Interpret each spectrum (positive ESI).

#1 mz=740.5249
44.050 ... 14.8 <C2H6N+>
119.085 ... 3.7
177.115 ... 3.7
184.074 ... 46.9
184.119 ... 2.6
199.147 ... 7.7 <C15H19+>
203.178 ... 7.9 <C15H23+>
221.136 ... 7.0
260.224 ... 4.3 <C14H30NO3+>
282.276 ... 40.4
282.752 ... 4.2
283.269 ... 10.3
297.223 ... 6.6 <C21H29O+>
313.272 ... 18.3 <C19H37O3+>
361.227 ... 6.4
361.274 ... 7.5 <C23H37O3+>
363.266 ... 2.9
383.347 ... 4.9
398.472 ... 3.4
503.440 ... 4.5
599.505 ... 100.0 <C39H67O4+>
600.255 ... 2.8
600.475 ... 11.0 <C34H67NO5P+>
600.505 ... 5.5
681.471 ... 10.9
723.557 ... 5.8
723.594 ... 6.0
Call: Composition C41H75NO8P+; not identified further. Class: Glycerophospholipids. RT 103 s.

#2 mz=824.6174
80.971 ... 3.3
86.096 ... 10.7 <C5H12N+>
87.099 ... 5.7
105.105 ... 2.6
133.087 ... 5.4
162.960 ... 2.4
184.073 ... 100.0 <C5H15NO4P+>
185.072 ... 2.9
283.262 ... 2.7
431.119 ... 2.5
542.325 ... 2.6
551.496 ... 5.6
765.473 ... 6.6
806.519 ... 2.7
806.569 ... 43.2
822.555 ... 3.0
Call: The ion is best explained as C47H87NO8P+. RT 107 s.

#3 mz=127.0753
41.040 ... 22.8 <C3H5+ (loss of C4H6O2)>
43.018 ... 11.6 <C2H3O+ (loss of C5H8O)>
43.055 ... 9.8 <C3H7+ (loss of C4H4O2)>
53.039 ... 5.1 <C4H5+ (loss of C3H6O2)>
55.054 ... 6.3 <C4H7+ (loss of C3H4O2)>
66.047 ... 9.2
69.034 ... 11.3 <C4H5O+ (loss of C3H6O)>
79.054 ... 23.5 <C6H7+ (loss of CH4O2)>
81.033 ... 3.0
81.071 ... 100.0 <C6H9+ (loss of CH2O2)>
82.066 ... 3.4
85.029 ... 6.1 <C4H5O2+ (loss of C3H6)>
97.040 ... 7.6
99.081 ... 4.5 <C6H11O+ (loss of CO)>
109.030 ... 8.6
109.063 ... 4.9 <C7H9O+ (loss of H2O)>
Call: Composition C7H11O2+; not identified further. RT 883 s.

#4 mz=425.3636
43.055 ... 5.3
57.071 ... 52.4 <C4H9+ (piece *CC(C)C)>
71.086 ... 100.0 <C5H11+ (piece *CCC(C)C)>
81.070 ... 16.6 <C6H9+>
85.102 ... 54.3 <C6H13+ (piece *CCCC(C)C)>
109.065 ... 13.7 <C7H9O+>
127.076 ... 16.7 <C7H11O2+>
127.148 ... 2.5 <C9H19+ (piece *CCCCCCC(C)C)>
155.071 ... 87.9 <C8H11O3+>
Call: Neutral formula C26H48O4 ([M+H]+); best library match DINCH, SMILES CC(C)CCCCCCOC(=O)C1CCCCC1C(=O)OCCCCCCC(C)C. RT 1465 s.

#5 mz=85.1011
41.040 ... 100.0 <C3H5+ (loss of C3H8)>
42.035 ... 16.3
43.055 ... 44.8 <C3H7+ (loss of C3H6)>
44.997 ... 29.1
45.030 ... 2.9
Call: Composition C6H13+; not identified further. RT 1489 s.
Possible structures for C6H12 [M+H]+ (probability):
  4-Methyl-1-pentene, C=CCC(C)C, p=15%
  not listed, p=85%

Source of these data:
Organism: Homo sapiens
Acquired on: 6545 Q-TOF LC/MS
Study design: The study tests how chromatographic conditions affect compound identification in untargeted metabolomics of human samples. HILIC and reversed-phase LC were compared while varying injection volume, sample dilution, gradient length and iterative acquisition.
This injection: gradient duration: 120 min; dose: 10 uL injection
Dataset: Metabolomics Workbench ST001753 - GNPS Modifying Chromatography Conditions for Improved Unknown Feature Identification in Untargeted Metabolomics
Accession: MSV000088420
